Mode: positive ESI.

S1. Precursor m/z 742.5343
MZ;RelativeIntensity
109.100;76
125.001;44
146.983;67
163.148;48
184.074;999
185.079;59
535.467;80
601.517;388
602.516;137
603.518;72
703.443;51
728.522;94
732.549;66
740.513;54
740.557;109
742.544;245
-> Ion formula C41H77NO8P+; adduct and structure open. Likely class: Glycerophospholipids. Estimated probability 0.99. Elutes at 954 s.
Peak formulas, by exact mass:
  109.100 = C8H13+
  163.148 = C12H19+
  601.517 = C39H69O4+
  602.516 = C38H68NO4+
  728.522 = C40H75NO8P+ loss of CH2
  742.544 = precursor

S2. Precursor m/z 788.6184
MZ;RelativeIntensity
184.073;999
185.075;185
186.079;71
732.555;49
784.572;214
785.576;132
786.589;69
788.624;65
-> [M+H]+ of PC 36:1, C44H86NO8P (rule-based lipid annotation). Elutes at 954 s.
Peak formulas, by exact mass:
  732.555 = C40H79NO8P+ loss of C4H8
  788.624 = precursor

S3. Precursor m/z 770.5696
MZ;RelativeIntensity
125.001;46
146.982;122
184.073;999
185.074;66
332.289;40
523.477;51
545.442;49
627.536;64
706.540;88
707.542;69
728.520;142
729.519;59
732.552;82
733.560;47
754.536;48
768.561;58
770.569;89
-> Ion formula probably C43H81NO8P+. Elutes at 956 s.
Peak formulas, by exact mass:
  627.536 = C41H71O4+
  706.540 = C38H77NO8P+ loss of C5H4
  728.520 = C40H75NO8P+ loss of C3H6
  732.552 = C40H79NO8P+ loss of C3H2
  754.536 = C42H77NO8P+ loss of CH4
  770.569 = precursor

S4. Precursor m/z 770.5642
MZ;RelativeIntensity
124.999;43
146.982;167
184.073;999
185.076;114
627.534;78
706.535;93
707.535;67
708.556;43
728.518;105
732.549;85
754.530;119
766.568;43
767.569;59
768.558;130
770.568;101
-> Ion formula probably C43H81NO8P+. Elutes at 958 s.
Peak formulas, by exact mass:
  627.534 = C41H71O4+
  706.535 = C38H77NO8P+ loss of C5H4
  707.535 = C42H76O6P+ loss of CH5NO2
  728.518 = C40H75NO8P+ loss of C3H6
  732.549 = C40H79NO8P+ loss of C3H2
  770.568 = precursor

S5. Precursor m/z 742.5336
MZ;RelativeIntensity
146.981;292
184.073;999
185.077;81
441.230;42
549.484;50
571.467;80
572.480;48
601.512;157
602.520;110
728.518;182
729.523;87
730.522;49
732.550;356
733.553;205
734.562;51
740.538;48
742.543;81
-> Ion formula C41H77NO8P+; adduct and structure open. Likely class: Glycerophospholipids. Estimated probability 0.94. Elutes at 962 s.
Peak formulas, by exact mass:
  728.518 = C40H75NO8P+ loss of CH2

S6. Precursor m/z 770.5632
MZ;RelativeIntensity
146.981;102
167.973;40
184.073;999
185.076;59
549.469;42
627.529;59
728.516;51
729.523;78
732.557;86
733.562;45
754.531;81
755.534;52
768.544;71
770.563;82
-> Ion formula probably C43H81NO8P+. Elutes at 963 s.
Peak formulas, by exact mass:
  732.557 = C40H79NO8P+ loss of C3H2
  770.563 = precursor

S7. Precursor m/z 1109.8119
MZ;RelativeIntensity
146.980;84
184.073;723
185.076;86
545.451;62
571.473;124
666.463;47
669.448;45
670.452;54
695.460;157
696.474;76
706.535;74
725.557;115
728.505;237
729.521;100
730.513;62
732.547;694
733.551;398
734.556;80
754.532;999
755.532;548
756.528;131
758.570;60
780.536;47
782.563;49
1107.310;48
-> No annotation. Elutes at 968 s.

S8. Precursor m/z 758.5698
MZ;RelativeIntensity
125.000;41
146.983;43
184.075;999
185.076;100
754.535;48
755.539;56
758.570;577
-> [M+H]+ of PC 34:2, C42H80NO8P. Estimated probability 0.97. Elutes at 974 s.

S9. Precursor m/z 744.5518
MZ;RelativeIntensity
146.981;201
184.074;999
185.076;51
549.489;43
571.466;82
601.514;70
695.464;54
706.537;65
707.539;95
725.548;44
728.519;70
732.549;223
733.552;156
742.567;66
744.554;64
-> Likely formula C41H78NO8P ([M+H]+, ion C41H79NO8P+). Likely class: Glycerophospholipids. Estimated probability 1.00. Elutes at 977 s.
Peak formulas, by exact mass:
  549.489 = C35H65O4+
  706.537 = C38H77NO8P+ loss of C3H2
  728.519 = C40H75NO8P+ loss of CH4
  744.554 = precursor

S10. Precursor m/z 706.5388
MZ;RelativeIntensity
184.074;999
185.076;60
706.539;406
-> Fragments are those of a phosphatidylcholine. Mass fits PC 30:0, C38H76NO8P, as [M+H]+. Only the total of carbons and double bonds is known. Elutes at 981 s.

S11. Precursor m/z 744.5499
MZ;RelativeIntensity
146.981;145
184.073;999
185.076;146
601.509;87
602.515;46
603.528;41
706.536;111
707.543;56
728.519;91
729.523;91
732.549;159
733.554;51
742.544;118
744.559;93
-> Likely formula C41H78NO8P ([M+H]+, ion C41H79NO8P+). Likely class: Glycerophospholipids. Estimated probability 1.00. Elutes at 983 s.
Peak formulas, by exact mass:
  602.515 = C38H68NO4+
  706.536 = C38H77NO8P+ loss of C3H2
  728.519 = C40H75NO8P+ loss of CH4
  744.559 = precursor

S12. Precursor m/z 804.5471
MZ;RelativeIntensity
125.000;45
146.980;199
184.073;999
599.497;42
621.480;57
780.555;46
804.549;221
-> [M+H]+ of PC 38:7, C46H78NO8P. Estimated probability 0.92. Elutes at 983 s.

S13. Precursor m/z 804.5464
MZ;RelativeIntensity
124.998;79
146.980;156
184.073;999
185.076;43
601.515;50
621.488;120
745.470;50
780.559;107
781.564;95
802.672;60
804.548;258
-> [M+H]+ of PC 38:7, C46H78NO8P. Estimated probability 0.91. Elutes at 985 s.

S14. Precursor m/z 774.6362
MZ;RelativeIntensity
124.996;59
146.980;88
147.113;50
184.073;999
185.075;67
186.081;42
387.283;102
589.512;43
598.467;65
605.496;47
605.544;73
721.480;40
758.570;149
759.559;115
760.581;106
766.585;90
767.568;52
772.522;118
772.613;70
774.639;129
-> [M+H]+ of PC O-36:1, C44H88NO7P. Estimated probability 1.00. Elutes at 985 s.

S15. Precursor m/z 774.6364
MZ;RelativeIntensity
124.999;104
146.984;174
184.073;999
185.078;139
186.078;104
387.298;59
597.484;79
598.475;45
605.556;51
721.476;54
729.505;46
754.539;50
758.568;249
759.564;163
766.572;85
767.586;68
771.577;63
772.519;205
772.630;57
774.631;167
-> Likely formula C44H88NO7P ([M+H]+, ion C44H89NO7P+). Likely class: Glycerophospholipids. Estimated probability 0.91. Elutes at 996 s.
Peak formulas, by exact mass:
  597.484 = C32H70O7P+
  774.631 = precursor

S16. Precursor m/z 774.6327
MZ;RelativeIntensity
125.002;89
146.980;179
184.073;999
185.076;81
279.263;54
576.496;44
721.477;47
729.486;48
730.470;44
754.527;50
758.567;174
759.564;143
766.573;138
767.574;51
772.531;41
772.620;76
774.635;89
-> Likely formula C44H88NO7P ([M+H]+, ion C44H89NO7P+). Likely class: Glycerophospholipids. Estimated probability 0.91. Elutes at 1003 s.

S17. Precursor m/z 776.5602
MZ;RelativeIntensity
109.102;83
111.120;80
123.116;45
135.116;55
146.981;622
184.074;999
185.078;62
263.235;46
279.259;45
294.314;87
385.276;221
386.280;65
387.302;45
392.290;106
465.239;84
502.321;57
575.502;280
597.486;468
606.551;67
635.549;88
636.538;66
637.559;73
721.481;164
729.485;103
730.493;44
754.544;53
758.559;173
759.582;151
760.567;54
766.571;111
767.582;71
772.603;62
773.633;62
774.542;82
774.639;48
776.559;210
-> Ion formula C45H79NO7P+; adduct and structure open. Likely class: Glycerophospholipids. Estimated probability 0.94. Elutes at 1005 s.
Peak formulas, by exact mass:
  109.102 = C8H13+
  123.116 = C9H15+
  294.314 = C20H40N+
  392.290 = C20H43NO4P+
  465.239 = C25H38O6P+
  575.502 = C37H67O4+
  637.559 = C43H73O3+
  776.559 = precursor

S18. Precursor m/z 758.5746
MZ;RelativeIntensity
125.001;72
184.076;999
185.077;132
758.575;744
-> [M+H]+ of PC 34:2, C42H80NO8P. Estimated probability 0.97. Elutes at 1006 s.

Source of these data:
Organism or sample type: Homo sapiens
Mass spectrometer: maXis
Preparation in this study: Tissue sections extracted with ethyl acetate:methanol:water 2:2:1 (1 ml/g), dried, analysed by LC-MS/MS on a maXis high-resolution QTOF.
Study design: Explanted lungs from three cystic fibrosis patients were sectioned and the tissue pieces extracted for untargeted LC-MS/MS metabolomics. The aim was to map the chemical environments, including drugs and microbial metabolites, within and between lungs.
Material: lung tissue
Clinical group: cystic fibrosis
Extract: ethyl acetate:methanol:water 2:2:1
Study: Cystic Fibrosis Human lung tissue
Tags: cystic fibrosis, human tissue, lung
